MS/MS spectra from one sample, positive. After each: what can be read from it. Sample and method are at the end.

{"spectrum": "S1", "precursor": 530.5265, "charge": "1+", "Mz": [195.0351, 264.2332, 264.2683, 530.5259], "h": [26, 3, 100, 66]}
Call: The ion is C36H68NO+. Estimated probability 0.91. tR 445 s.
Possible structures for C36H67NO [M+H]+ (probability): 1-(1-dodecyl-2,4-dimethylpyrrol-3-yl)octadecan-1-one, CCCCCCCCCCCCCCCCCC(=O)c1c(C)cn(CCCCCCCCCCCC)c1C (11%); none of these (89%)
Peaks: 264.2683 C18H34N+; 530.5259 C36H68NO+ precursor

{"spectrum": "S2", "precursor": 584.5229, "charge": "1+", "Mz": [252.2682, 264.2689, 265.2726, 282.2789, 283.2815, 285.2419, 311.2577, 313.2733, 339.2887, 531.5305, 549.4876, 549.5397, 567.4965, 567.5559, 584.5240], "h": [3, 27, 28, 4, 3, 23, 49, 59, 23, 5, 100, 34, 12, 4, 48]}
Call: The ion is C35H70NO5+. Likely class: Glycerolipids. Estimated probability 1.00. tR 446 s.
Peaks: 264.2689 C18H34N+; 285.2419 C17H33O3+; 311.2577 C19H35O3+; 313.2733 C19H37O3+; 339.2887 C21H39O3+; 549.4876 C35H65O4+; 567.4965 C35H67O5+; 584.5240 C35H70NO5+ precursor

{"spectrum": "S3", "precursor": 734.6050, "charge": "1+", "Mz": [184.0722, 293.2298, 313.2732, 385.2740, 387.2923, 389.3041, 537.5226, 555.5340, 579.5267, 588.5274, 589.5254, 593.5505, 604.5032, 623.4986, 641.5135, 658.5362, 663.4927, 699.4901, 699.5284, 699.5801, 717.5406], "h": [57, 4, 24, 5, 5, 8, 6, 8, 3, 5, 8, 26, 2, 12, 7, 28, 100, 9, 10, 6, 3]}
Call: Level 3: PC O-33:0 | C41H84NO7P | [M+H]+. Sum composition; the individual chains are not resolved. tR 447 s.
Peaks: 184.0722 C5H15NO4P+; 313.2732 C19H37O3+; 389.3041 C25H41O3+; 537.5226 C35H69O3+; 555.5340 C35H71O4+; 593.5505 C38H73O4+; 623.4986 C34H72O7P+

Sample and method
Species: Rattus norvegicus
Preparation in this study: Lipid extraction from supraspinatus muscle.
Setting: left shoulder
Material: supraspinatus muscle
Time: 60 days after surgery
Health: rotator cuff tear
Project: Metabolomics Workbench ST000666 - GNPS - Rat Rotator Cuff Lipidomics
Keywords: Metabolomics Workbench, ST000666, MS analysis
